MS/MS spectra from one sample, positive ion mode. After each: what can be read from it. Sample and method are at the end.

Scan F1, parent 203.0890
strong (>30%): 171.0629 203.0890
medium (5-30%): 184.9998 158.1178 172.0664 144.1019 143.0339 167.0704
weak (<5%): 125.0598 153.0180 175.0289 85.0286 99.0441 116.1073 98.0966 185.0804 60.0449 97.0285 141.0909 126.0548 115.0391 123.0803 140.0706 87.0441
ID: Likely formula C7H16O5 ([M+Na]+, ion C7H16NaO5+). Elutes at 0.5 min.
Peak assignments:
  m/z 203.0890 C7H16NaO5+ precursor
  m/z 171.0629 C6H12NaO4+
  m/z 125.0598 C7H9O2+
Chance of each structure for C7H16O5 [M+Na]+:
  COC(CC(O)C(O)CO)OC (in silico) 7%
  COC(OC)C(O)C(O)C(C)O (in silico) 4%
  other 89%

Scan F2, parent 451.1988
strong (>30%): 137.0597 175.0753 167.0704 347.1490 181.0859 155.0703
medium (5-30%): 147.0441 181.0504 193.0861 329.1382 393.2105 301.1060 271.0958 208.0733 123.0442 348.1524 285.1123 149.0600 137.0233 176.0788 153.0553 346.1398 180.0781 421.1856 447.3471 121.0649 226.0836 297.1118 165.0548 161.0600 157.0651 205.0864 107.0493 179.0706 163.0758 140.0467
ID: Likely formula C23H30O9 ([M+H]+, ion C23H31O9+). Elutes at 1.9 min.
Peak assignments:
  m/z 421.1856 C22H29O8+
  m/z 347.1490 C19H23O6+
  m/z 346.1398 C19H22O6+•
  m/z 329.1382 C19H21O5+
  m/z 301.1060 C17H17O5+
  m/z 285.1123 C17H17O4+
  m/z 271.0958 C16H15O4+
  m/z 208.0733 C11H12O4+•
  m/z 205.0864 C12H13O3+
  m/z 193.0861 C11H13O3+
  m/z 181.0859 C10H13O3+
  m/z 181.0504 C9H9O4+
  m/z 180.0781 C10H12O3+•
  m/z 179.0706 C10H11O3+
  m/z 175.0753 C11H11O2+
  m/z 167.0704 C9H11O3+
  m/z 165.0548 C9H9O3+
  m/z 163.0758 C10H11O2+
  m/z 161.0600 C10H9O2+
  m/z 157.0651 C11H9O+
  m/z 155.0703 C8H11O3+
  m/z 153.0553 C8H9O3+
  m/z 149.0600 C9H9O2+
  m/z 147.0441 C9H7O2+
  m/z 137.0597 C8H9O2+
  m/z 137.0233 C7H5O3+
  m/z 123.0442 C7H7O2+
  m/z 121.0649 C8H9O+
  m/z 107.0493 C7H7O+

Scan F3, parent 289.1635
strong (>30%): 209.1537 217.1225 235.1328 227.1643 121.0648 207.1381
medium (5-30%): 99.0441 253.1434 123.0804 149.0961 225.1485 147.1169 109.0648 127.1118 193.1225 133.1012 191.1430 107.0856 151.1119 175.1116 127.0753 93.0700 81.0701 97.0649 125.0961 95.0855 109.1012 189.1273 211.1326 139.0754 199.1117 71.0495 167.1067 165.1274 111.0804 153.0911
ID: Likely formula C14H24O6 ([M+H]+, ion C14H25O6+). Elutes at 2.1 min.
Peak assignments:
  m/z 253.1434 C14H21O4+
  m/z 235.1328 C14H19O3+
  m/z 227.1643 C13H23O3+
  m/z 225.1485 C13H21O3+
  m/z 217.1225 C14H17O2+
  m/z 211.1326 C12H19O3+
  m/z 209.1537 C13H21O2+
  m/z 207.1381 C13H19O2+
  m/z 199.1117 C14H15O+
  m/z 193.1225 C12H17O2+
  m/z 191.1430 C13H19O+
  m/z 189.1273 C13H17O+
  m/z 175.1116 C12H15O+
  m/z 167.1067 C10H15O2+
  m/z 165.1274 C11H17O+
  m/z 153.0911 C9H13O2+
  m/z 151.1119 C10H15O+
  m/z 149.0961 C10H13O+
  m/z 147.1169 C11H15+
  m/z 139.0754 C8H11O2+
  m/z 133.1012 C10H13+
  m/z 127.1118 C8H15O+
  m/z 127.0753 C7H11O2+
  m/z 121.0648 C8H9O+
  m/z 111.0804 C7H11O+
  m/z 109.1012 C8H13+
  m/z 109.0648 C7H9O+
  m/z 107.0856 C8H11+
  m/z 99.0441 C5H7O2+
  m/z 97.0649 C6H9O+
  m/z 95.0855 C7H11+
  m/z 93.0700 C7H9+
  m/z 81.0701 C6H9+
  m/z 71.0495 C4H7O+
Chance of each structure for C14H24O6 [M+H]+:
  3,10-dihydroxy-4,9-dimethyldodec-6-enedioic acid, CC(CC=CCC(C)C(O)CC(=O)O)C(O)CC(=O)O 20%
  other 80%

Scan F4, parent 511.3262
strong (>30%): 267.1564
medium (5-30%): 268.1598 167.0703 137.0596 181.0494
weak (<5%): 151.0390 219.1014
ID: Composition C26H48NaO8+; not identified further. Elutes at 2.2 min.
Peak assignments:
  m/z 267.1564 C13H24NaO4+
  m/z 181.0494 C9H9O4+
  m/z 167.0703 C9H11O3+
  m/z 137.0596 C8H9O2+

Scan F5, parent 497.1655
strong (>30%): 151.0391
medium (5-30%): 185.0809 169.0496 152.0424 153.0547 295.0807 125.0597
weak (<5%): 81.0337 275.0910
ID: Composition C23H29O12+; not identified further. Elutes at 2.4 min.
Peak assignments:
  m/z 295.0807 C14H15O7+
  m/z 185.0809 C9H13O4+
  m/z 169.0496 C8H9O4+
  m/z 153.0547 C8H9O3+
  m/z 151.0391 C8H7O3+
  m/z 125.0597 C7H9O2+

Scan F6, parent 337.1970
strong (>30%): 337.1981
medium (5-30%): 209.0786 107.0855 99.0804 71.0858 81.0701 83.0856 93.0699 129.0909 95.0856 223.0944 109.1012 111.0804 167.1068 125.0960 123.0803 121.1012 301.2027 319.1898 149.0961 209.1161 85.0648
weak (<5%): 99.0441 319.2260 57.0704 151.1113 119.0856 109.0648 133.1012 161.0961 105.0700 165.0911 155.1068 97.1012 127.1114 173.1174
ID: Composition C17H30NaO5+; not identified further. This ion alone may not settle the call. Elutes at 3.4 min.
Peak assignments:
  m/z 337.1981 C17H30NaO5+ precursor
  m/z 223.0944 C10H16NaO4+
  m/z 209.0786 C9H14NaO4+
  m/z 173.1174 C9H17O3+
  m/z 167.1068 C10H15O2+
  m/z 165.0911 C10H13O2+
  m/z 161.0961 C11H13O+
  m/z 155.1068 C9H15O2+
  m/z 151.1113 C10H15O+
  m/z 149.0961 C10H13O+
  m/z 133.1012 C10H13+
  m/z 129.0909 C7H13O2+
  m/z 127.1114 C8H15O+
  m/z 119.0856 C9H11+
  m/z 111.0804 C7H11O+
  m/z 109.1012 C8H13+
  m/z 109.0648 C7H9O+
  m/z 107.0855 C8H11+
  m/z 105.0700 C8H9+
  m/z 99.0804 C6H11O+
  m/z 99.0441 C5H7O2+
  m/z 97.1012 C7H13+
  m/z 95.0856 C7H11+
  m/z 93.0699 C7H9+
  m/z 85.0648 C5H9O+
  m/z 83.0856 C6H11+
  m/z 81.0701 C6H9+
  m/z 71.0858 C5H11+
  m/z 57.0704 C4H9+

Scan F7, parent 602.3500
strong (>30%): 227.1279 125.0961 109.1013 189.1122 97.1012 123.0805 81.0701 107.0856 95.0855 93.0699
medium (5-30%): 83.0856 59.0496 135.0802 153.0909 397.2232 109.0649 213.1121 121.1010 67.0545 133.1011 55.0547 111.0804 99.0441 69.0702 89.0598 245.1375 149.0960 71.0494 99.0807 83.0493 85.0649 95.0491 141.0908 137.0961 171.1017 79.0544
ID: Likely formula C30H48O11 ([M+NH4]+, ion C30H52NO11+). Elutes at 3.7 min.
Peak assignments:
  m/z 397.2232 C21H33O7+
  m/z 245.1375 C12H21O5+
  m/z 227.1279 C12H19O4+
  m/z 213.1121 C11H17O4+
  m/z 189.1122 C9H17O4+
  m/z 171.1017 C9H15O3+
  m/z 153.0909 C9H13O2+
  m/z 149.0960 C10H13O+
  m/z 141.0908 C8H13O2+
  m/z 137.0961 C9H13O+
  m/z 135.0802 C9H11O+
  m/z 133.1011 C10H13+
  m/z 111.0804 C7H11O+
  m/z 109.1013 C8H13+
  m/z 109.0649 C7H9O+
  m/z 107.0856 C8H11+
  m/z 99.0807 C6H11O+
  m/z 99.0441 C5H7O2+
  m/z 97.1012 C7H13+
  m/z 95.0855 C7H11+
  m/z 95.0491 C6H7O+
  m/z 93.0699 C7H9+
  m/z 89.0598 C4H9O2+
  m/z 85.0649 C5H9O+
  m/z 83.0856 C6H11+
  m/z 83.0493 C5H7O+
  m/z 81.0701 C6H9+
  m/z 79.0544 C6H7+
  m/z 71.0494 C4H7O+
  m/z 69.0702 C5H9+
  m/z 67.0545 C5H7+
  m/z 59.0496 C3H7O+
  m/z 55.0547 C4H7+

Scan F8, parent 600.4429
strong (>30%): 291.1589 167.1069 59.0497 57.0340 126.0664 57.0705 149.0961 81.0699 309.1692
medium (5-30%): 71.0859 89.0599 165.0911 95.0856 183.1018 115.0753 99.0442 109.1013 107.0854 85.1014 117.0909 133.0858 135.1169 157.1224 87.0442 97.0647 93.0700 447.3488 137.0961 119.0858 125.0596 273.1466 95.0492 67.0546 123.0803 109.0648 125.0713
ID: Likely formula C33H58O8 ([M+NH4]+, ion C33H62NO8+). Elutes at 5.6 min.
Peak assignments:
  m/z 309.1692 C17H25O5+
  m/z 291.1589 C17H23O4+
  m/z 183.1018 C10H15O3+
  m/z 167.1069 C10H15O2+
  m/z 165.0911 C10H13O2+
  m/z 157.1224 C9H17O2+
  m/z 149.0961 C10H13O+
  m/z 137.0961 C9H13O+
  m/z 135.1169 C10H15+
  m/z 125.0596 C7H9O2+
  m/z 119.0858 C9H11+
  m/z 117.0909 C6H13O2+
  m/z 115.0753 C6H11O2+
  m/z 109.1013 C8H13+
  m/z 109.0648 C7H9O+
  m/z 107.0854 C8H11+
  m/z 99.0442 C5H7O2+
  m/z 97.0647 C6H9O+
  m/z 95.0856 C7H11+
  m/z 95.0492 C6H7O+
  m/z 93.0700 C7H9+
  m/z 87.0442 C4H7O2+
  m/z 85.1014 C6H13+
  m/z 81.0699 C6H9+
  m/z 71.0859 C5H11+
  m/z 67.0546 C5H7+
  m/z 59.0497 C3H7O+
  m/z 57.0705 C4H9+
  m/z 57.0340 C3H5O+

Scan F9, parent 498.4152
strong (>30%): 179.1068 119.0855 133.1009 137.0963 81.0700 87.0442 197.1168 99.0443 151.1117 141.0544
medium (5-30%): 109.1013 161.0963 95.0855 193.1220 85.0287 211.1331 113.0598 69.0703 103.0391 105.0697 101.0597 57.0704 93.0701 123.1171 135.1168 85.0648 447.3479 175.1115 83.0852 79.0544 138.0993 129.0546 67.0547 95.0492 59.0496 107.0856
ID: Best ion formula, uncertain: C29H56NO5+. Elutes at 5.8 min.
Peak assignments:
  m/z 211.1331 C12H19O3+
  m/z 197.1168 C11H17O3+
  m/z 193.1220 C12H17O2+
  m/z 179.1068 C11H15O2+
  m/z 175.1115 C12H15O+
  m/z 161.0963 C11H13O+
  m/z 151.1117 C10H15O+
  m/z 141.0544 C7H9O3+
  m/z 137.0963 C9H13O+
  m/z 135.1168 C10H15+
  m/z 133.1009 C10H13+
  m/z 129.0546 C6H9O3+
  m/z 123.1171 C9H15+
  m/z 119.0855 C9H11+
  m/z 113.0598 C6H9O2+
  m/z 109.1013 C8H13+
  m/z 107.0856 C8H11+
  m/z 105.0697 C8H9+
  m/z 103.0391 C4H7O3+
  m/z 101.0597 C5H9O2+
  m/z 99.0443 C5H7O2+
  m/z 95.0855 C7H11+
  m/z 95.0492 C6H7O+
  m/z 93.0701 C7H9+
  m/z 87.0442 C4H7O2+
  m/z 85.0648 C5H9O+
  m/z 85.0287 C4H5O2+
  m/z 83.0852 C6H11+
  m/z 81.0700 C6H9+
  m/z 79.0544 C6H7+
  m/z 69.0703 C5H9+
  m/z 67.0547 C5H7+
  m/z 59.0496 C3H7O+
  m/z 57.0704 C4H9+

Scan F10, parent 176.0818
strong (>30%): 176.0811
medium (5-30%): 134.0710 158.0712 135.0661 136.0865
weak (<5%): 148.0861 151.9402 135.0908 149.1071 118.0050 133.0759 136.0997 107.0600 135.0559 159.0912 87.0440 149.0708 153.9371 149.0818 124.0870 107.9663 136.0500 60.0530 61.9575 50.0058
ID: Composition C9H10N3O+; not identified further. Elutes at 6.4 min.
Peak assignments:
  m/z 176.0811 C9H10N3O+ precursor
  m/z 158.0712 C9H8N3+
  m/z 149.0708 C8H9N2O+
  m/z 148.0861 C8H10N3+
  m/z 136.0500 C6H6N3O+
  m/z 135.0559 C7H7N2O+
  m/z 134.0710 C7H8N3+
  m/z 133.0759 C8H9N2+
  m/z 107.0600 C6H7N2+

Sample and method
Sample origin: Homo sapiens
MS platform: Q Exactive
Extract: ethanol-water (9:1)
Method: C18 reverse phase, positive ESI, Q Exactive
Time: day 3
Material: arm skin swab
Keywords: SEED, untargeted metabolomics, fecal
Repository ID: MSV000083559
